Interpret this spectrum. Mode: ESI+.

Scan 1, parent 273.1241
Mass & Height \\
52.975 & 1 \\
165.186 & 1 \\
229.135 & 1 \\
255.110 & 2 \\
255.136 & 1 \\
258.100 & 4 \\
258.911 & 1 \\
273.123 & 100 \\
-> Not annotated. Retention 6.5 min. CE 30.

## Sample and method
Sample origin: Homo sapiens
Mass spectrometer: Thermo Q Exactive Plus Orbitrap
Material: jejunum lumen supernatant
Time: time point 14
Method: HILIC, positive mode
Sample metadata: factor: Time point 14
Project: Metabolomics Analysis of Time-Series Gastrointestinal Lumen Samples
